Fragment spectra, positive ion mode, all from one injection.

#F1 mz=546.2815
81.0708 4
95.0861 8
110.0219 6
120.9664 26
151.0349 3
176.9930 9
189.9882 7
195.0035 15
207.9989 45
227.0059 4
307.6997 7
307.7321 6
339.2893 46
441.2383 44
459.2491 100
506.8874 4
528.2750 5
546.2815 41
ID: [M+Na]+ of LPS 18:1, C24H46NO9P. Elutes at 8.2 min.
Peaks: 546.2815: C24H46NNaO9P+ (precursor); 459.2491: C21H41NaO7P+ loss of C3H5NO2; 441.2383: C21H39NaO6P+; 339.2893: C19H40NaO3+; 207.9989: C3H8NNaO6P+; 195.0035: C3H9NaO6P+; 189.9882: C3H6NNaO5P+; 176.9930: C3H7NaO5P+; 110.0219: C3H5NNaO2+; 95.0861: C7H11+

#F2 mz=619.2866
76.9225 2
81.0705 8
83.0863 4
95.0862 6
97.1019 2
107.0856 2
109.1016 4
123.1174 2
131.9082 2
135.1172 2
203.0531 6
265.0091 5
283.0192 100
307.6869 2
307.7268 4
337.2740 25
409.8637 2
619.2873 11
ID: [M+Na]+ of LPI 18:2, C27H49O12P. Elutes at 8.6 min.
Peaks: 619.2873: C27H49NaO12P+ (precursor); 283.0192: C6H13NaO9P+; 265.0091: C6H11NaO8P+; 203.0531: C6H12NaO6+; 109.1016: C8H13+; 95.0862: C7H11+; 81.0705: C6H9+

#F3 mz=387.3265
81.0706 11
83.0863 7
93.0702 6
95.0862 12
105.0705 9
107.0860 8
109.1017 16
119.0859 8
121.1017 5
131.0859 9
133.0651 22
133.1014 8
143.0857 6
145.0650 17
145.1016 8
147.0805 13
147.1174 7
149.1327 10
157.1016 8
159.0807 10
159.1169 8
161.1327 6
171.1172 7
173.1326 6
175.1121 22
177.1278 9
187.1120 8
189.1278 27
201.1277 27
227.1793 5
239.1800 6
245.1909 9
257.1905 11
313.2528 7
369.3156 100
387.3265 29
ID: Ion formula C26H43O2+; adduct and structure open. Elutes at 8.7 min.
Peaks: 387.3265: C26H43O2+ (precursor); 369.3156: C26H41O+ loss of H2O; 313.2528: C22H33O+ loss of C4H10O; 257.1905: C18H25O+; 245.1909: C17H25O+; 201.1277: C14H17O+; 189.1278: C13H17O+; 187.1120: C13H15O+; 177.1278: C12H17O+; 175.1121: C12H15O+; 173.1326: C13H17+; 171.1172: C13H15+; 161.1327: C12H17+; 159.1169: C12H15+; 159.0807: C11H11O+; 157.1016: C12H13+; 149.1327: C11H17+; 147.1174: C11H15+; 147.0805: C10H11O+; 145.1016: C11H13+; 145.0650: C10H9O+; 143.0857: C11H11+; 133.1014: C10H13+; 133.0651: C9H9O+; 131.0859: C10H11+; 121.1017: C9H13+; 119.0859: C9H11+; 109.1017: C8H13+; 107.0860: C8H11+; 105.0705: C8H9+; 95.0862: C7H11+; 93.0702: C7H9+; 83.0863: C6H11+; 81.0706: C6H9+

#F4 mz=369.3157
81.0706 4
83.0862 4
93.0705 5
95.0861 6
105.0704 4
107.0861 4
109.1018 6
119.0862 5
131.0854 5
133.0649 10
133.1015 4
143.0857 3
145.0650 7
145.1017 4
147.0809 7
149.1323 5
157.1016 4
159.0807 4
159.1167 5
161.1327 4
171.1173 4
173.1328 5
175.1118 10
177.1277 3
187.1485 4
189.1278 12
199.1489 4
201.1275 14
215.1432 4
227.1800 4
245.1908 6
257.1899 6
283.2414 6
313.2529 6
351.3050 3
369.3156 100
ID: Best ion formula, uncertain: C26H41O+. Another ion of the same compound would help confirm this. Elutes at 8.7 min.
Peaks: 369.3156: C26H41O+ (precursor); 351.3050: C26H39+ loss of H2O; 313.2529: C22H33O+ loss of C4H8; 245.1908: C17H25O+; 227.1800: C17H23+; 215.1432: C15H19O+; 201.1275: C14H17O+; 199.1489: C15H19+; 189.1278: C13H17O+; 187.1485: C14H19+; 177.1277: C12H17O+; 175.1118: C12H15O+; 173.1328: C13H17+; 171.1173: C13H15+; 161.1327: C12H17+; 159.1167: C12H15+; 159.0807: C11H11O+; 157.1016: C12H13+; 149.1323: C11H17+; 147.0809: C10H11O+; 145.1017: C11H13+; 145.0650: C10H9O+; 143.0857: C11H11+; 133.1015: C10H13+; 133.0649: C9H9O+; 131.0854: C10H11+; 119.0862: C9H11+; 109.1018: C8H13+; 107.0861: C8H11+; 105.0704: C8H9+; 95.0861: C7H11+; 93.0705: C7H9+; 83.0862: C6H11+; 81.0706: C6H9+

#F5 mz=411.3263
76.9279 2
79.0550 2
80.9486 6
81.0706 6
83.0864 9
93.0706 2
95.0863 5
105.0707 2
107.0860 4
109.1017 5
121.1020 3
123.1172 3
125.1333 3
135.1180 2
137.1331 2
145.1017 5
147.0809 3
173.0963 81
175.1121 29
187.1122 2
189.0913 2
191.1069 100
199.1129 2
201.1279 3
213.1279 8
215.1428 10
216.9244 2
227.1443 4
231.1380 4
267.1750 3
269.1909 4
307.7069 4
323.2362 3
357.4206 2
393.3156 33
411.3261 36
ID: Ion formula C28H43O2+; adduct and structure open. Elutes at 9.4 min.
Peaks: 411.3261: C28H43O2+ (precursor); 393.3156: C28H41O+ loss of H2O; 213.1279: C15H17O+; 191.1069: C12H15O2+; 175.1121: C12H15O+; 173.0963: C12H13O+; 145.1017: C11H13+; 109.1017: C8H13+; 95.0863: C7H11+; 83.0864: C6H11+; 81.0706: C6H9+

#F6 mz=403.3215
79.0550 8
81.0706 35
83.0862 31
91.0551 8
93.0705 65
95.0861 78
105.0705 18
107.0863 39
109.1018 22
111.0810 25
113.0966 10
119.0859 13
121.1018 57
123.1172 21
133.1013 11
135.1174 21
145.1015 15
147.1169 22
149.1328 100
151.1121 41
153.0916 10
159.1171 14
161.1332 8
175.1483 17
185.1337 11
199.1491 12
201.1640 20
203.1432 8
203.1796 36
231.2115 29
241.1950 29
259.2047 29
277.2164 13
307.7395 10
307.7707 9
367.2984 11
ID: Ion formula C26H43O3+; adduct and structure open. Elutes at 9.6 min.
Peaks: 277.2164: C18H29O2+; 231.2115: C17H27+; 203.1796: C15H23+; 203.1432: C14H19O+; 201.1640: C15H21+; 199.1491: C15H19+; 185.1337: C14H17+; 175.1483: C13H19+; 161.1332: C12H17+; 159.1171: C12H15+; 153.0916: C9H13O2+; 151.1121: C10H15O+; 149.1328: C11H17+; 147.1169: C11H15+; 145.1015: C11H13+; 135.1174: C10H15+; 133.1013: C10H13+; 123.1172: C9H15+; 121.1018: C9H13+; 119.0859: C9H11+; 113.0966: C7H13O+; 111.0810: C7H11O+; 109.1018: C8H13+; 107.0863: C8H11+; 105.0705: C8H9+; 95.0861: C7H11+; 93.0705: C7H9+; 91.0551: C7H7+; 83.0862: C6H11+; 81.0706: C6H9+; 79.0550: C6H7+

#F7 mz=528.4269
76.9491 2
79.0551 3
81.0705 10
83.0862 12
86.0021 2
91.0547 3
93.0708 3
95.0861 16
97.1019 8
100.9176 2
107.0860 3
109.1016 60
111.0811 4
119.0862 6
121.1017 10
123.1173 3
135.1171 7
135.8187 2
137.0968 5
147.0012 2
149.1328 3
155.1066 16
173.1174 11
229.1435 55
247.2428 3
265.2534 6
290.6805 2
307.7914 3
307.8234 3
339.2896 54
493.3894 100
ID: C30H58NO6+; most likely C30H54O6 as [M+NH4]+. No structure assigned. Elutes at 10.3 min.
Peaks: 493.3894: C30H53O5+ loss of H2O + NH3; 339.2896: C21H39O3+; 265.2534: C18H33O+; 229.1435: C12H21O4+; 173.1174: C9H17O3+; 155.1066: C9H15O2+; 137.0968: C9H13O+; 135.1171: C10H15+; 121.1017: C9H13+; 119.0862: C9H11+; 109.1016: C8H13+; 97.1019: C7H13+; 95.0861: C7H11+; 83.0862: C6H11+; 81.0705: C6H9+

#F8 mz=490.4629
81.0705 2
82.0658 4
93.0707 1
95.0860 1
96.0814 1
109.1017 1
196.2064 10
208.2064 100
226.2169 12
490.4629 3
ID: Ion formula C32H60NO2+; adduct and structure open. Likely class: Sphingolipids. Elutes at 11.4 min.
Peaks: 490.4629: C32H60NO2+ (precursor); 226.2169: C14H28NO+; 208.2064: C14H26N+; 196.2064: C13H26N+; 82.0658: C5H8N+

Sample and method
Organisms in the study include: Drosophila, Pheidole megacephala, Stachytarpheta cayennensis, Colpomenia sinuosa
Mass spectrometer: Q Exactive
This injection: method: C18 reverse phase, positive mode, Q Exactive; material: insect; latitude and longitude as deposited: 21.63 N, 158.04 W; extract: methanol-water (4:1)
Title: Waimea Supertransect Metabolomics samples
